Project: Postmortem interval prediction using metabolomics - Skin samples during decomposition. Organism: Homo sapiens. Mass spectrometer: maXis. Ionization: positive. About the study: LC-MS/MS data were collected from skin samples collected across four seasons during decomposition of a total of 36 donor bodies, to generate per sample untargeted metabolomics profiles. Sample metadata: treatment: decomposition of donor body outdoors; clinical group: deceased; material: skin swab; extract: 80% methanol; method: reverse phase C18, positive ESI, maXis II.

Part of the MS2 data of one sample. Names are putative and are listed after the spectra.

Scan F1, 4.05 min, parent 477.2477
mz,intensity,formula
163.075,100,C10H11O2+
239.127,44,C13H19O4+
164.079,12,
105.032,8,C7H5O+
240.128,5,
227.123,2,
Scan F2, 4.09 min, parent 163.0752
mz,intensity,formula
163.075,100,C10H11O2+ precursor
105.033,49,C7H5O+ (C3H6O lost)
106.035,2,
104.996,2,
Scan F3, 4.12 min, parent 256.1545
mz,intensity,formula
163.076,100,C10H11O2+ (C3H11NO2 lost)
239.128,56,C13H19O4+ (NH3 lost)
240.197,33,
117.091,29,C6H13O2+
105.033,12,C7H5O+
164.078,9,
240.129,7,
215.021,3,
197.010,3,
170.122,2,
Scan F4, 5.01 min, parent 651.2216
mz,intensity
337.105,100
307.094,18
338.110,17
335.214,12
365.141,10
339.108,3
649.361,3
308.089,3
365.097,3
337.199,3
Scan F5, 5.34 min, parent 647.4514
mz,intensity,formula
335.219,100,
337.104,31,
336.222,18,
337.233,4,C18H34NaO4+
338.105,3,
332.188,3,
331.196,2,
Scan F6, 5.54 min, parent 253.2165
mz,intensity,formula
235.207,100,C16H27O+ (H2O lost)
217.196,46,C16H25+ (2 H2O lost)
253.216,32,C16H29O2+ precursor
97.102,26,C7H13+
111.117,22,C8H15+
125.131,15,C9H17+
165.129,15,C11H17O+ (C5H12O lost)
161.130,15,
236.211,15,
218.199,15,
Scan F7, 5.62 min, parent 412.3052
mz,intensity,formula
130.051,100,C5H8NO3+
412.306,79,C23H42NO5+ precursor
148.062,77,C5H10NO4+
265.252,29,C18H33O+
394.297,23,C23H40NO4+ (H2O lost)
102.053,19,
95.084,15,C7H11+
314.248,9,C21H32NO+ (C2H10O4 lost)
148.025,9,C4H6NO5+
250.191,9,
Scan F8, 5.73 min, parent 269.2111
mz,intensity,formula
251.201,100,C16H27O2+ (H2O lost)
155.107,50,C9H15O2+
223.205,31,C15H27O+ (CH2O2 lost)
252.202,20,
269.208,14,
233.189,10,C16H25O+ (2 H2O lost)
125.096,10,C8H13O+
205.194,10,C15H25+ (CH2O2 + H2O lost)
95.083,6,
109.103,5,C8H13+
Scan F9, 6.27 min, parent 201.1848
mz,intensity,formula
201.185,100,C12H25O2+ precursor
103.076,10,C5H11O2+ (C7H14 lost)
89.060,8,
117.092,6,C6H13O2+ (C6H12 lost)
183.175,3,C12H23O+ (H2O lost)
181.159,3,
85.100,3,C6H13+
95.085,3,C7H11+
97.105,2,
131.110,2,
Scan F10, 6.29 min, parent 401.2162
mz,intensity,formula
271.082,100,C12H15O7+
187.026,92,C7H7O6+
215.020,86,C8H7O7+
169.013,45,C7H5O5+
299.149,29,C15H23O6+
159.030,25,C6H7O5+
243.086,23,C11H15O6+
141.018,20,C6H5O4+
327.146,10,C16H23O7+ (C4H10O lost)
123.007,8,
Scan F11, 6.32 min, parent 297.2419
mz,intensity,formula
279.231,100,C18H31O2+ (H2O lost)
277.215,19,
95.085,12,C7H11+
280.231,11,
278.216,11,
109.101,10,C8H13+
297.238,10,
251.235,6,C17H31O+ (CH2O2 lost)
261.220,5,C18H29O+ (2 H2O lost)
223.167,5,
Scan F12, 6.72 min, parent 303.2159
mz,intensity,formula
145.086,100,C7H13O3+
89.023,28,C3H5O3+
201.148,17,C11H21O3+
146.090,7,
191.092,2,
Scan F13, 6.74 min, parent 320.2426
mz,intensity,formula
145.086,100,C7H13O3+
303.216,54,C16H31O5+ (NH3 lost)
201.148,22,C11H21O3+
89.023,18,C3H5O3+
145.050,7,C6H9O4+
247.154,6,C12H23O5+ (C4H11N lost)
304.213,5,C15H30NO5+ (CH4 lost)
146.092,5,
202.148,5,
247.128,4,
Scan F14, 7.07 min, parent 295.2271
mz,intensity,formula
277.215,100,C18H29O2+ (H2O lost)
295.226,78,C18H31O3+ precursor
189.115,24,
259.208,20,C18H27O+ (2 H2O lost)
125.099,16,
256.260,14,
278.221,14,
149.125,11,
93.069,9,C7H9+
165.127,8,C11H17O+
Scan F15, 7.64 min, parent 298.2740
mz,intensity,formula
257.248,100,C16H33O2+ (C2H3N lost)
239.237,41,C16H31O+ (C2H5NO lost)
275.260,18,
258.250,17,
228.228,16,
95.087,6,C7H11+
240.246,5,
89.063,5,
187.165,4,
121.098,4,
Scan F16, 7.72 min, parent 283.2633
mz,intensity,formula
265.254,100,C18H33O+ (H2O lost)
247.242,66,C18H31+ (2 H2O lost)
283.264,36,C18H35O2+ precursor
139.112,19,C9H15O+
167.143,18,C11H19O+
266.258,17,
181.159,16,C12H21O+
163.148,16,
185.153,15,C11H21O2+ (C7H14 lost)
171.140,15,
Scan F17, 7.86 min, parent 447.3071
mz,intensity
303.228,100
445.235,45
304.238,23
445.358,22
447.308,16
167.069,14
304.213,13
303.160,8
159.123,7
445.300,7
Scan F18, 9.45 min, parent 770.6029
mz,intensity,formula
262.252,100,C18H32N+
752.601,45,C44H82NO8+ (H2O lost)
590.546,34,C38H72NO3+
753.604,34,
263.256,17,
572.538,17,C38H70NO2+
591.554,13,C42H71O+
250.248,11,
280.266,10,C18H34NO+
245.228,8,C18H29+

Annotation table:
F1 (477.2477): Likely formula C13H18O4 ([2M+H]+, ion C26H37O8+). Likely class: Benzene and substituted derivatives. This ion alone may not settle the call. (p = 0.93)
F2 (163.0752): The ion is C10H11O2+. May be an in-source fragment.
F3 (256.1545): Likely formula C13H18O4 ([M+NH4]+, ion C13H22NO4+). Likely class: Benzene and substituted derivatives. (p = 0.97)
F4 (651.2216): The ion is C36H36NaO10+.
F5 (647.4514): The ion is C36H64NaO8+.
F6 (253.2165): The ion is C16H29O2+. (p = 0.99)
F7 (412.3052): Likely formula C23H41NO5 ([M+H]+, ion C23H42NO5+). Likely class: Carboxylic acids and derivatives.
F8 (269.2111): Likely formula C16H28O3 ([M+H]+, ion C16H29O3+). (p = 0.75)
F9 (201.1848): Likely formula C12H24O2 ([M+H]+, ion C12H25O2+). Likely class: Fatty Acyls.
Possible structures for C12H24O2 [M+H]+ (probability): Dodecanoic acid, CCCCCCCCCCCC(=O)O 0.11; Methyl undecanoate, CCCCCCCCCCC(=O)OC 0.04; none of these 0.85
F10 (401.2162): Likely formula C20H32O8 ([M+H]+, ion C20H33O8+). Likely class: Carboxylic acids and derivatives.
F11 (297.2419): The ion is C18H33O3+.
F12 (303.2159): Likely formula C16H30O5 ([M+H]+, ion C16H31O5+). Likely class: Fatty Acyls.
Possible structures for C16H30O5 [M+H]+ (probability): dibutyl 2-butoxybutanedioate, CCCCOC(=O)CC(OCCCC)C(=O)OCCCC 0.50; bis(2-methylpropyl) 2-(2-methylpropoxy)butanedioate, CC(C)COC(=O)CC(OCC(C)C)C(=O)OCC(C)C 0.15; none of these 0.35
F13 (320.2426): Likely formula C16H30O5 ([M+NH4]+, ion C16H34NO5+).
F14 (295.2271): The ion is C18H31O3+. Likely class: Fatty Acyls.
F15 (298.2740): The ion is C18H36NO2+.
F16 (283.2633): The ion is C18H35O2+.
F17 (447.3071): No annotation.
F18 (770.6029): Likely formula C44H83NO9 ([M+H]+, ion C44H84NO9+). Likely class: Sphingolipids. (p = 0.98)
